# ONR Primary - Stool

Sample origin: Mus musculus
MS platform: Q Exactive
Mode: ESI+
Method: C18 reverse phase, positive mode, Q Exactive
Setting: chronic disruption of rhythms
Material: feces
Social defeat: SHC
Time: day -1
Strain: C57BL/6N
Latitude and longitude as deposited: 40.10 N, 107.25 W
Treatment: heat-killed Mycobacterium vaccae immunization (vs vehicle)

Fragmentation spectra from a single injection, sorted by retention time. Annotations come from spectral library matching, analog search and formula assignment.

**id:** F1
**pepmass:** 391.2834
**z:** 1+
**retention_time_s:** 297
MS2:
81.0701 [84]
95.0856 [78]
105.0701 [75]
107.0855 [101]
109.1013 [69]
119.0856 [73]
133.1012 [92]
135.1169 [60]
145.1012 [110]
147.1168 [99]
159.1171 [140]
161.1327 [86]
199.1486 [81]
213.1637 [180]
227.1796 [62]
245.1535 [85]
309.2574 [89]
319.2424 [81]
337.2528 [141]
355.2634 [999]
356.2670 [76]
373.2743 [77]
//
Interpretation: Putatively cholic acid (C24H40O5, [M+H-H2O]+): CC(CCC(=O)O)C1CCC2C3C(O)CC4CC(O)CCC4(C)C3CC(O)C12C Ambiguous: 1,3,12-Trihydroxycholan-24-oic acid (CC(CCC(=O)O)C1CCC2C3CCC4CC(O)CC(O)C4(C)C3CC(O)C12C) fits too.
Assigned peaks: 355.2634 C24H35O2+ (2 H2O lost) | 337.2528 C24H33O+ (3 H2O lost) | 319.2424 C24H31+ (H8O4 lost) | 309.2574 C23H33+ (CH6O4 lost) | 245.1535 C16H21O2+ | 227.1796 C17H23+ | 213.1637 C16H21+ | 199.1486 C15H19+ | 161.1327 C12H17+ | 159.1171 C12H15+ | 147.1168 C11H15+ | 145.1012 C11H13+ | 135.1169 C10H15+ | 133.1012 C10H13+ | 119.0856 C9H11+ | 109.1013 C8H13+ | 107.0855 C8H11+ | 105.0701 C8H9+ | 95.0856 C7H11+

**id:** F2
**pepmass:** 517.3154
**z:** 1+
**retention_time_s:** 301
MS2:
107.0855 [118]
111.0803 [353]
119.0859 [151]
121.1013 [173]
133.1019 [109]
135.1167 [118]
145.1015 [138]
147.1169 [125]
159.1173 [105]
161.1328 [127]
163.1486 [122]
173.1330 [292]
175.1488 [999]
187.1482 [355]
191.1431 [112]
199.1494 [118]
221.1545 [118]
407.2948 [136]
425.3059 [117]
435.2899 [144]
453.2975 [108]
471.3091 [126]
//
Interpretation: Likely formula C30H44O7 ([M+H]+, ion C30H45O7+). Likely class: Prenol lipids.
Assigned peaks: 471.3091 C29H43O5+ (CH2O2 lost) | 435.2899 C29H39O3+ (CH6O4 lost) | 425.3059 C28H41O3+ (C2H4O4 lost) | 407.2948 C28H39O2+ | 221.1545 C14H21O2+ | 191.1431 C13H19O+ | 187.1482 C14H19+ | 175.1488 C13H19+ | 173.1330 C13H17+ | 163.1486 C12H19+ | 161.1328 C12H17+ | 159.1173 C12H15+ | 147.1169 C11H15+ | 145.1015 C11H13+ | 135.1167 C10H15+ | 133.1019 C10H13+ | 121.1013 C9H13+ | 119.0859 C9H11+ | 111.0803 C7H11O+ | 107.0855 C8H11+

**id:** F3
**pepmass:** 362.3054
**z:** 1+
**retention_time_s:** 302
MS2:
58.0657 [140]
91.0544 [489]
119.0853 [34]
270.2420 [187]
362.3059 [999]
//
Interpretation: The ion is C23H40NO2+.
Assigned peaks: 362.3059 C23H40NO2+ precursor | 270.2420 C16H32NO2+ (C7H8 lost) | 119.0853 C9H11+ | 91.0544 C7H7+ | 58.0657 C3H8N+

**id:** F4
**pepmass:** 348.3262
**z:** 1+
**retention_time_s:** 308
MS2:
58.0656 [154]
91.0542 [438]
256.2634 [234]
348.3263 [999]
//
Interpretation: The ion is C23H42NO+. Likely class: Benzene and substituted derivatives.
Assigned peaks: 348.3263 C23H42NO+ precursor | 256.2634 C16H34NO+ (C7H8 lost) | 91.0542 C7H7+ | 58.0656 C3H8N+

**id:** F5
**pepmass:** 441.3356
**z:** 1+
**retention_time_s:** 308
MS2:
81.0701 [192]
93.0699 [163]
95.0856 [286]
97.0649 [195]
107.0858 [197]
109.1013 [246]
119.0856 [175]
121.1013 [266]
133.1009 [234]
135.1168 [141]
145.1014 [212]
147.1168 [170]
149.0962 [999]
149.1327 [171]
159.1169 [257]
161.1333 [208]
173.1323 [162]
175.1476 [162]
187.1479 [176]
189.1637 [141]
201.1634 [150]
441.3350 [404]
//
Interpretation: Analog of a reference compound (COC(=O)C1(C)CCC2(C)CCC3(C)C(=C2C1)CC(=O)C1C2(C)CCC(=O)C(C)(C)C2CCC13C); mass difference -42.0106, -C2H2O. Ion C29H45O3+, neutral C29H44O3. The scaffold is a hypothesis.
Assigned peaks: 441.3350 C29H45O3+ precursor | 189.1637 C14H21+ | 187.1479 C14H19+ | 175.1476 C13H19+ | 173.1323 C13H17+ | 161.1333 C12H17+ | 159.1169 C12H15+ | 149.1327 C11H17+ | 149.0962 C10H13O+ | 147.1168 C11H15+ | 145.1014 C11H13+ | 135.1168 C10H15+ | 133.1009 C10H13+ | 121.1013 C9H13+ | 119.0856 C9H11+ | 109.1013 C8H13+ | 107.0858 C8H11+ | 95.0856 C7H11+ | 93.0699 C7H9+ | 81.0701 C6H9+
